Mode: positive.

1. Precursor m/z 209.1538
81.070 | 11.8 "C6H9+"
84.960 | 78.5
107.086 | 40.9 "C8H11+"
109.065 | 38.2 "C7H9O+"
121.065 | 31.4 "C8H9O+ (C5H12O lost)"
121.101 | 38.0 "C9H13+ (C4H8O2 lost)"
133.101 | 100.0 "C10H13+ (C3H8O2 lost)"
135.080 | 40.3 "C9H11O+ (C4H10O lost)"
137.096 | 75.0 "C9H13O+ (C4H8O lost)"
143.997 | 25.2
144.961 | 14.9
149.060 | 41.6
149.133 | 14.0 "C11H17+ (C2H4O2 lost)"
150.066 | 11.7
151.112 | 80.5 "C10H15O+ (C3H6O lost)"
167.977 | 33.7
173.133 | 12.1 "C13H17+ (2 H2O lost)"
185.928 | 38.7
185.988 | 11.0
186.965 | 26.2
191.143 | 38.3 "C13H19O+ (H2O lost)"
203.938 | 81.9
What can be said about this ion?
Composition C13H21O2+; not identified further. Confidence 1.00. Observed at 2.4 min.
Structure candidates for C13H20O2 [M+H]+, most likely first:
- CC(=O)C=CC12OC1(C)CCCC2(C)C, p=0.47
- Nectriatone C, CC(=O)C=CC1(C)C(C)CCC(=O)C1C, p=0.05
- hydroxy-beta-ionone, CC(=O)C=CC1=C(C)CC(O)CC1(C)C, p=0.04
- not listed, p=0.44

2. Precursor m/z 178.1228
58.066 | 19.9 "C3H8N+"
59.074 | 1.6
88.022 | 1.3
90.948 | 2.7
91.054 | 11.4 "C7H7+ (C4H9NO lost)"
119.049 | 46.8 "C8H7O+ (C3H9N lost)"
120.053 | 1.8
128.951 | 2.5
133.102 | 1.9 "C10H13+ (CH3NO lost)"
134.956 | 2.2
146.962 | 1.4
150.951 | 3.6
155.975 | 1.0
172.952 | 2.7
178.123 | 100.0 "precursor"
What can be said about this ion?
Composition C11H16NO+; not identified further. Confidence 1.00. Observed at 2.5 min.
Structure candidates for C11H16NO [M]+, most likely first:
- (3-formylphenyl)methyl-trimethylazanium, C[N+](C)(C)Cc1cccc(C=O)c1, p=0.34
- (2-formylphenyl)methyl-trimethylazanium, C[N+](C)(C)Cc1ccccc1C=O, p=0.27
- trimethyl(phenacyl)azanium, C[N+](C)(C)CC(=O)c1ccccc1, p=0.16
- (4-formylphenyl)methyl-trimethylazanium, C[N+](C)(C)Cc1ccc(C=O)cc1, p=0.04
- not listed, p=0.19

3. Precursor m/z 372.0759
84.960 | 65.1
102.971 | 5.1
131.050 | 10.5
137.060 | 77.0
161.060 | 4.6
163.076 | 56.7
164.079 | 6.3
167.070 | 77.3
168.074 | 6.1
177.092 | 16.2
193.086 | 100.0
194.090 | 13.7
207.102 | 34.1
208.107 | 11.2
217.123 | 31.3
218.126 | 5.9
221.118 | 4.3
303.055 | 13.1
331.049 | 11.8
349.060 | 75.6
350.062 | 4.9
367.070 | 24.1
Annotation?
Unassigned. Observed at 4.2 min.

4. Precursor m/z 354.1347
149.060 | 15.0 "C9H9O2+"
159.189 | 3.0
163.040 | 3.7 "C9H7O3+"
188.071 | 23.2 "C11H10NO2+"
189.079 | 23.4 "C11H11NO2+•"
190.087 | 57.7 "C11H12NO2+"
206.083 | 4.6
226.131 | 4.0
308.898 | 4.4
338.140 | 14.8
339.146 | 5.2
354.134 | 100.0 "precursor"
What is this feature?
Composition C20H20NO5+; not identified further. Confidence 1.00. Observed at 3.8 min.

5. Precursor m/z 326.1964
67.055 | 11.4 "C5H7+"
69.070 | 36.0 "C5H9+"
74.024 | 7.4 "C2H4NO2+"
88.076 | 10.7 "C4H10NO+"
98.060 | 9.5 "C5H8NO+"
109.065 | 10.1 "C7H9O+"
109.101 | 100.0 "C8H13+"
111.117 | 11.2 "C8H15+"
114.055 | 94.0 "C5H8NO2+"
137.060 | 25.3 "C8H9O2+"
137.096 | 15.1 "C9H13O+"
142.050 | 13.9 "C6H8NO3+"
152.071 | 23.9 "C8H10NO2+"
154.087 | 15.4 "C8H12NO2+"
154.123 | 46.4 "C9H16NO+"
166.123 | 14.7 "C10H16NO+"
172.097 | 10.9 "C8H14NO3+"
180.066 | 13.0 "C9H10NO3+"
224.165 | 18.1 "C13H22NO2+"
290.175 | 29.7 "C17H24NO3+ (2 H2O lost)"
308.185 | 15.0 "C17H26NO4+ (H2O lost)"
326.196 | 43.4 "precursor"
Annotation?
Composition C17H28NO5+; not identified further. Confidence 1.00. Observed at 3.4 min.

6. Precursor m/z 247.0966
124.087 | 4.4
175.039 | 13.9 "C10H7O3+ (C4H8O lost)"
176.047 | 1.6
189.055 | 0.8
211.075 | 1.2 "C14H11O2+ (2 H2O lost)"
213.055 | 0.9
214.062 | 1.4
229.086 | 23.4 "C14H13O3+ (H2O lost)"
230.089 | 1.6
247.097 | 100.0 "precursor"
Which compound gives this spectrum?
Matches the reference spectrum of Marmesin. Formula C14H14O4, ion [M+H]+, structure CC(C)(O)C1Cc2cc3ccc(=O)oc3cc2O1. Belongs to Phenylpropanoids and polyketides > Coumarins and derivatives. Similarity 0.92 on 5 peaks. Observed at 3.9 min.

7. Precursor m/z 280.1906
67.055 | 5.8 "C5H7+"
68.050 | 2.6
69.034 | 5.3 "C4H5O+"
69.070 | 16.7 "C5H9+"
81.070 | 4.0
85.065 | 12.7 "C5H9O+"
95.086 | 2.6
98.060 | 2.4
109.065 | 92.7 "C7H9O+"
109.101 | 39.7 "C8H13+"
110.068 | 3.3
111.117 | 5.3 "C8H15+"
112.039 | 100.0 "C5H6NO2+"
124.076 | 5.9 "C7H10NO+"
126.091 | 5.6 "C7H12NO+"
127.076 | 3.4
137.096 | 7.4 "C9H13O+"
138.128 | 4.4 "C9H16N+"
154.123 | 7.1 "C9H16NO+"
166.123 | 13.9 "C10H16NO+"
224.165 | 2.6
280.191 | 29.3 "precursor"
Best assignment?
Ion formula probably C16H26NO3+. Confidence 0.54. Observed at 4.3 min.

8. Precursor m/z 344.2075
67.055 | 7.5 "C5H7+"
69.070 | 41.3 "C5H9+ from *C(C)=CCC"
74.024 | 8.0 "C2H4NO2+"
109.065 | 6.9 "C7H9O+"
109.101 | 77.2 "C8H13+"
111.117 | 12.4 "C8H15+"
114.055 | 100.0 "C5H8NO2+"
137.060 | 23.0 "C8H9O2+"
137.096 | 13.1 "C9H13O+"
142.050 | 15.0 "C6H8NO3+"
152.071 | 28.7 "C8H10NO2+"
154.087 | 11.6 "C8H12NO2+"
154.123 | 37.9 "C9H16NO+"
166.123 | 11.3 "C10H16NO+"
172.097 | 7.3 "C8H14NO3+"
180.066 | 11.4 "C9H10NO3+"
198.077 | 11.7 "C9H12NO4+"
224.165 | 20.6 "C13H22NO2+"
290.175 | 26.8 "C17H24NO3+ (3 H2O lost)"
308.186 | 13.1 "C17H26NO4+ (2 H2O lost)"
326.196 | 51.3 "C17H28NO5+ (H2O lost)"
327.200 | 8.7
What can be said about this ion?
Putatively 3-hydroxy-6-[[(E)-3-hydroxy-2,4-dimethylhept-4-enoyl]amino]-2,4-dimethyl-5-oxohexanoic acid (C17H29NO6, [M+H]+): CCC=C(C)C(O)C(C)C(=O)NCC(=O)C(C)C(O)C(C)C(=O)O. Class: Hydroxy acids and derivatives. Observed at 3.4 min.

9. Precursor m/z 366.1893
110.058 | 3.4 "C4H9NNaO+"
166.084 | 18.5 "C7H13NNaO2+"
246.147 | 1.8 "C13H21NNaO2+"
264.157 | 83.4 "C13H23NNaO3+"
265.160 | 4.8
268.115 | 7.9 "C11H19NNaO5+ (C6H10O lost)"
292.151 | 3.7 "C14H23NNaO4+ (C3H6O2 lost)"
348.180 | 5.3
366.189 | 100.0 "precursor"
What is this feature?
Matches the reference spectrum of 3-hydroxy-6-[[(E)-3-hydroxy-2,4-dimethylhept-4-enoyl]amino]-2,4-dimethyl-5-oxohexanoic acid. Formula C17H29NO6, ion [M+Na]+, structure CCC=C(C)C(O)C(C)C(=O)NCC(=O)C(C)C(O)C(C)C(=O)O. Belongs to Hydroxy acids and derivatives. Observed at 3.5 min.

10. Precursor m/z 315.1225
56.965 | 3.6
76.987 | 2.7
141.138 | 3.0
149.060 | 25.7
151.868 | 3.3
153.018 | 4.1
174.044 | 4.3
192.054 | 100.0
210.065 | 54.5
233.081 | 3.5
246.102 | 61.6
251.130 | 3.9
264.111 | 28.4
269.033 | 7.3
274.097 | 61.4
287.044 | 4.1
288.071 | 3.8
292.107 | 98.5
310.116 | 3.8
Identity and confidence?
Not annotated. Observed at 2.4 min.

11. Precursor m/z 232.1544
55.055 | 3.0 "C4H7+"
72.081 | 100.0 "C4H10N+ valine immonium"
73.065 | 3.2 "C4H9O+ from *C(O)C(C)C"
132.102 | 41.9 "C6H14NO2+ from *NC(C(=O)OC)C(C)C"
172.133 | 57.5 "C9H18NO2+ from *C(NC(=O)C(O)C(C)C)C(C)C"
173.137 | 2.3
200.128 | 4.9 "C10H18NO3+ (CH4O lost)"
232.155 | 3.4 "precursor"
Identity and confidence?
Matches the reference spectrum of methyl 2-[(2-hydroxy-3-methylbutanoyl)amino]-3-methylbutanoate [IIN-based: Match]. Formula C11H21NO4, ion [M+H]+, structure O=C(OC)C(NC(=O)C(O)C(C)C)C(C)C. Stereochemistry is not determined. (Organic acids and derivatives > Carboxylic acids and derivatives). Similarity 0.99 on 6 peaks. Observed at 4.0 min.

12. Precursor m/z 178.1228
58.066 | 19.3 "C3H8N+"
59.073 | 1.0
90.948 | 2.1
91.054 | 12.9 "C7H7+ (C4H9NO lost)"
119.049 | 45.8 "C8H7O+ (C3H9N lost)"
120.053 | 2.0
128.951 | 2.6
134.956 | 1.7
145.029 | 1.6
146.961 | 1.6
150.951 | 2.2
155.975 | 1.5
172.952 | 2.3
178.123 | 100.0 "precursor"
What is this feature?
Composition C11H16NO+; not identified further. Confidence 1.00. Observed at 2.9 min.
Structure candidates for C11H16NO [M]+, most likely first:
- (3-formylphenyl)methyl-trimethylazanium, C[N+](C)(C)Cc1cccc(C=O)c1, p=0.34
- (2-formylphenyl)methyl-trimethylazanium, C[N+](C)(C)Cc1ccccc1C=O, p=0.27
- trimethyl(phenacyl)azanium, C[N+](C)(C)CC(=O)c1ccccc1, p=0.16
- (4-formylphenyl)methyl-trimethylazanium, C[N+](C)(C)Cc1ccc(C=O)cc1, p=0.04
- not listed, p=0.19

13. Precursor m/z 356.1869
90.977 | 3.8
150.068 | 4.2
151.076 | 2.1 "C9H11O2+"
165.091 | 20.8 "C10H13O2+"
178.086 | 2.4
190.085 | 3.2
192.102 | 99.2 "C11H14NO2+"
193.105 | 5.7
197.081 | 8.3
220.935 | 2.2
356.186 | 100.0 "precursor"
Which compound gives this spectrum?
C21H25NO4, seen as [M+H]+. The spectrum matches Tetrahydropalmatine, COc1cc2c(cc1OC)C1Cc3ccc(OC)c(OC)c3CN1CC2 (MSI level 2). Stereochemistry is not determined. Compound class: Alkaloids and derivatives > Protoberberine alkaloids and derivatives. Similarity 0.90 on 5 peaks. Observed at 3.0 min.

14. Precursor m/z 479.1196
71.050 | 26.5 "C4H7O+"
85.029 | 39.0 "C4H5O2+"
95.049 | 5.3 "C6H7O+"
95.086 | 7.5 "C7H11+"
113.096 | 6.6 "C7H13O+"
129.055 | 6.6 "C6H9O3+"
179.143 | 7.6
180.146 | 4.3
262.103 | 58.5
284.172 | 2.3
301.180 | 9.2
302.041 | 2.6
302.182 | 15.4
303.187 | 2.2
317.066 | 93.5 "C16H13O7+"
318.070 | 7.1
330.215 | 2.8
333.061 | 100.0 "C16H13O8+"
334.063 | 10.0
358.210 | 2.5
460.316 | 9.2
461.315 | 3.8
What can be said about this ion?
Composition C22H23O12+; not identified further. Likely class: Flavonoids. Confidence 0.99. Observed at 2.4 min.

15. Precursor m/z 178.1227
58.066 | 17.7 "C3H8N+"
59.073 | 1.5
91.054 | 9.9 "C7H7+ (C4H9NO lost)"
119.049 | 45.7 "C8H7O+ (C3H9N lost)"
120.053 | 1.9
150.951 | 1.4
178.123 | 100.0 "precursor"
Identity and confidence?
Composition C11H16NO+; not identified further. Likely class: Benzene and substituted derivatives. Confidence 1.00. Observed at 4.1 min.
Structure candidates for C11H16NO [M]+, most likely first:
- (3-formylphenyl)methyl-trimethylazanium, C[N+](C)(C)Cc1cccc(C=O)c1, p=0.34
- (2-formylphenyl)methyl-trimethylazanium, C[N+](C)(C)Cc1ccccc1C=O, p=0.27
- trimethyl(phenacyl)azanium, C[N+](C)(C)CC(=O)c1ccccc1, p=0.16
- (4-formylphenyl)methyl-trimethylazanium, C[N+](C)(C)Cc1ccc(C=O)cc1, p=0.04
- not listed, p=0.19

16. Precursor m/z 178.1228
58.066 | 19.8 "C3H8N+"
90.948 | 1.8
91.054 | 11.9 "C7H7+ (C4H9NO lost)"
119.049 | 46.1 "C8H7O+ (C3H9N lost)"
120.053 | 1.6
128.951 | 2.0
146.962 | 1.9
150.951 | 1.4
155.975 | 1.5
172.953 | 2.4
178.123 | 100.0 "precursor"
Best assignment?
Composition C11H16NO+; not identified further. Likely class: Benzene and substituted derivatives. Confidence 1.00. Observed at 4.3 min.
Structure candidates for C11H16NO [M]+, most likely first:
- (3-formylphenyl)methyl-trimethylazanium, C[N+](C)(C)Cc1cccc(C=O)c1, p=0.34
- (2-formylphenyl)methyl-trimethylazanium, C[N+](C)(C)Cc1ccccc1C=O, p=0.27
- trimethyl(phenacyl)azanium, C[N+](C)(C)CC(=O)c1ccccc1, p=0.16
- (4-formylphenyl)methyl-trimethylazanium, C[N+](C)(C)Cc1ccc(C=O)cc1, p=0.04
- not listed, p=0.19

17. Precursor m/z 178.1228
56.965 | 1.7
58.066 | 19.4 "C3H8N+"
59.073 | 1.8
90.948 | 1.7
91.054 | 10.4 "C7H7+ (C4H9NO lost)"
119.049 | 47.1 "C8H7O+ (C3H9N lost)"
128.951 | 2.4
146.961 | 1.5
150.951 | 1.4
156.026 | 3.2
165.031 | 1.6
172.952 | 2.3
178.123 | 100.0 "precursor"
What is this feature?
Composition C11H16NO+; not identified further. Confidence 1.00. Observed at 4.0 min.
Structure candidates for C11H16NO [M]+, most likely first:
- (3-formylphenyl)methyl-trimethylazanium, C[N+](C)(C)Cc1cccc(C=O)c1, p=0.18
- (2-formylphenyl)methyl-trimethylazanium, C[N+](C)(C)Cc1ccccc1C=O, p=0.18
- trimethyl(phenacyl)azanium, C[N+](C)(C)CC(=O)c1ccccc1, p=0.16
- (4-formylphenyl)methyl-trimethylazanium, C[N+](C)(C)Cc1ccc(C=O)cc1, p=0.04
- not listed, p=0.44

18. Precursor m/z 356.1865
79.054 | 2.2
81.070 | 2.4
90.977 | 17.3
111.081 | 27.8 "C7H11O+"
158.964 | 3.1
163.038 | 3.3
165.091 | 22.3 "C10H13O2+"
192.102 | 99.7 "C11H14NO2+"
193.105 | 2.0
220.936 | 3.0
301.040 | 3.1
338.137 | 3.8
356.186 | 100.0 "precursor"
Which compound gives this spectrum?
Composition C21H26NO4+; not identified further. Likely class: Protoberberine alkaloids and derivatives. Confidence 1.00. Observed at 3.6 min.

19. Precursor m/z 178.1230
58.066 | 18.5 "C3H8N+"
91.054 | 10.7 "C7H7+ (C4H9NO lost)"
105.070 | 2.2 "C8H9+ (C3H7NO lost)"
119.049 | 47.5 "C8H7O+ (C3H9N lost)"
120.053 | 1.5
128.951 | 3.0
150.952 | 2.0
155.975 | 2.3
172.952 | 2.7
178.123 | 100.0 "precursor"
What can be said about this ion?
Composition C11H16NO+; not identified further. Confidence 1.00. Observed at 3.8 min.
Structure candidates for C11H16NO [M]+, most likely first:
- (3-formylphenyl)methyl-trimethylazanium, C[N+](C)(C)Cc1cccc(C=O)c1, p=0.34
- (2-formylphenyl)methyl-trimethylazanium, C[N+](C)(C)Cc1ccccc1C=O, p=0.27
- trimethyl(phenacyl)azanium, C[N+](C)(C)CC(=O)c1ccccc1, p=0.16
- (4-formylphenyl)methyl-trimethylazanium, C[N+](C)(C)Cc1ccc(C=O)cc1, p=0.04
- not listed, p=0.19

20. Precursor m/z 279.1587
69.070 | 47.9 "C5H9+"
81.070 | 12.4 "C6H9+"
95.086 | 15.5 "C7H11+"
97.029 | 12.4 "C5H5O2+"
105.070 | 10.6 "C8H9+"
109.065 | 23.2 "C7H9O+"
123.081 | 25.0 "C8H11O+"
139.075 | 16.7 "C8H11O2+"
145.102 | 11.6 "C11H13+"
147.081 | 15.2 "C10H11O+"
151.076 | 23.9 "C9H11O2+"
165.091 | 24.6 "C10H13O2+"
167.071 | 12.5 "C9H11O3+"
177.092 | 13.3 "C11H13O2+"
191.107 | 14.7 "C12H15O2+ (C4H8O2 lost)"
191.144 | 12.8 "C13H19O+ (C3H4O3 lost)"
205.122 | 35.9 "C13H17O2+ (C3H6O2 lost)"
219.058 | 16.3
220.146 | 100.0 "C14H20O2+•"
233.154 | 33.2 "C15H21O2+ (CH2O2 lost)"
261.149 | 14.9 "C16H21O3+ (H2O lost)"
279.158 | 26.7 "precursor"
What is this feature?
Ion formula probably C16H23O4+. Confidence 0.83. Observed at 3.0 min.

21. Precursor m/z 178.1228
58.066 | 19.6 "C3H8N+"
59.074 | 1.7
91.054 | 10.9 "C7H7+ (C4H9NO lost)"
119.049 | 43.4 "C8H7O+ (C3H9N lost)"
120.053 | 1.9
128.951 | 2.9
146.961 | 1.5
150.951 | 1.9
155.975 | 1.7
172.953 | 2.8
178.123 | 100.0 "precursor"
What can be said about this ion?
Composition C11H16NO+; not identified further. Confidence 1.00. Observed at 4.5 min.
Structure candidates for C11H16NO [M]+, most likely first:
- (3-formylphenyl)methyl-trimethylazanium, C[N+](C)(C)Cc1cccc(C=O)c1, p=0.34
- (2-formylphenyl)methyl-trimethylazanium, C[N+](C)(C)Cc1ccccc1C=O, p=0.27
- trimethyl(phenacyl)azanium, C[N+](C)(C)CC(=O)c1ccccc1, p=0.16
- (4-formylphenyl)methyl-trimethylazanium, C[N+](C)(C)Cc1ccc(C=O)cc1, p=0.04
- not listed, p=0.19

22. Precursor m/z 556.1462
135.045 | 4.1 "C8H7O2+"
137.024 | 6.5 "C7H5O3+"
139.040 | 14.7 "C7H7O3+"
163.040 | 5.0
181.050 | 13.5 "C9H9O4+ from *C(Cc1ccc(O)c(O)c1)C(=O)O"
187.040 | 18.8 "C11H7O3+"
223.076 | 15.7 "C15H11O2+"
233.059 | 23.0
249.055 | 6.8 "C16H9O3+"
251.070 | 41.0 "C16H11O3+"
253.050 | 38.3 "C15H9O4+"
261.056 | 14.0
269.083 | 6.4
277.051 | 11.4
279.065 | 78.1 "C17H11O4+"
295.060 | 58.0 "C17H11O5+"
297.075 | 24.7 "C17H13O5+"
313.071 | 6.1 "C17H13O6+ from *C=Cc1ccc(O)c2c1C(C(=O)O)C(c1ccc(O)c(O)c1)O2"
323.058 | 5.6
341.066 | 100.0 "C18H13O7+ from *C(=O)C=Cc1ccc(O)c2c1C(C(=O)O)C(c1ccc(O)c(O)c1)O2"
341.104 | 4.4
342.071 | 10.6
What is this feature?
[M+NH4]+ of Lithospermic acid (C27H22O12); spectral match. O=C(C=Cc1ccc(O)c2c1C(C(=O)O)C(c1ccc(O)c(O)c1)O2)OC(Cc1ccc(O)c(O)c1)C(=O)O Regioisomers cannot be ruled out by MS2. Compound class: 2-arylbenzofuran flavonoids. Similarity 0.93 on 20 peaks. Observed at 3.3 min.

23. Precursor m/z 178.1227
58.066 | 16.3 "C3H8N+"
91.054 | 9.7 "C7H7+ (C4H9NO lost)"
117.070 | 1.4
119.049 | 43.2 "C8H7O+ (C3H9N lost)"
120.053 | 2.0
128.951 | 3.4
145.029 | 3.2
146.961 | 1.4
150.951 | 1.8
155.975 | 1.3
172.953 | 3.2
178.123 | 100.0 "precursor"
Best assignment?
Composition C11H16NO+; not identified further. Confidence 1.00. Observed at 3.6 min.
Structure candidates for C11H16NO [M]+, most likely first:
- (3-formylphenyl)methyl-trimethylazanium, C[N+](C)(C)Cc1cccc(C=O)c1, p=0.34
- (2-formylphenyl)methyl-trimethylazanium, C[N+](C)(C)Cc1ccccc1C=O, p=0.27
- trimethyl(phenacyl)azanium, C[N+](C)(C)CC(=O)c1ccccc1, p=0.16
- (4-formylphenyl)methyl-trimethylazanium, C[N+](C)(C)Cc1ccc(C=O)cc1, p=0.04
- not listed, p=0.19

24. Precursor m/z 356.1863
90.977 | 4.4
165.091 | 20.9 "C10H13O2+"
192.102 | 100.0 "C11H14NO2+"
193.105 | 6.3
242.093 | 2.8
270.087 | 59.1
340.128 | 10.2
356.186 | 98.5 "precursor"
Best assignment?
Composition C21H26NO4+; not identified further. Confidence 0.99. Observed at 3.4 min.

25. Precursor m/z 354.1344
119.049 | 0.9
135.044 | 1.2 "C8H7O2+"
144.081 | 3.9
149.060 | 13.5 "C9H9O2+"
165.055 | 4.3 "C9H9O3+"
175.039 | 1.2 "C10H7O3+"
177.079 | 1.3
178.086 | 0.5 "C10H12NO2+"
188.071 | 18.9 "C11H10NO2+"
189.079 | 21.3 "C11H11NO2+•"
190.083 | 1.9
206.082 | 4.6 "C11H12NO3+"
212.128 | 1.5
247.075 | 2.3 "C17H11O2+"
265.086 | 1.3 "C17H13O3+ (C3H7NO2 lost)"
275.070 | 3.2 "C18H11O3+ (C2H9NO2 lost)"
295.098 | 1.0 "C18H15O4+ (C2H5NO lost)"
305.080 | 1.1 "C19H13O4+ (CH7NO lost)"
321.099 | 0.9
323.091 | 1.0 "C19H15O5+ (CH5N lost)"
336.123 | 2.8 "C20H18NO4+ (H2O lost)"
354.134 | 100.0 "precursor"
Best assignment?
Neutral formula C20H19NO5 ([M+H]+); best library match Protopine, SMILES CN1CCc2cc3c(cc2C(=O)Cc2ccc4c(c2C1)OCO4)OCO3. Ambiguous: 3-methyl-8,10,20,22-tetraoxa-3-azapentacyclo[15.7.0.0,.0,.0,]tetracosa-1(17),5,7(11),12,18,23-hexaen-14-one (CN1Cc2cc3c(cc2CCC(=O)c2cc4c(cc2C1)OCO4)OCO3) fits too. (Alkaloids and derivatives > Protopine alkaloids). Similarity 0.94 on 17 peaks. Observed at 2.6 min.

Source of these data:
Mass spectrometer: Q-Exactive plus
Preparation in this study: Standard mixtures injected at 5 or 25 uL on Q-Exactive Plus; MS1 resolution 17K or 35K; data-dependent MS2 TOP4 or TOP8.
Sample metadata: material: NIH standard mixture; dose: concentration level 1; method: MS1 resolution 35K, TOP4; run type: standard
Data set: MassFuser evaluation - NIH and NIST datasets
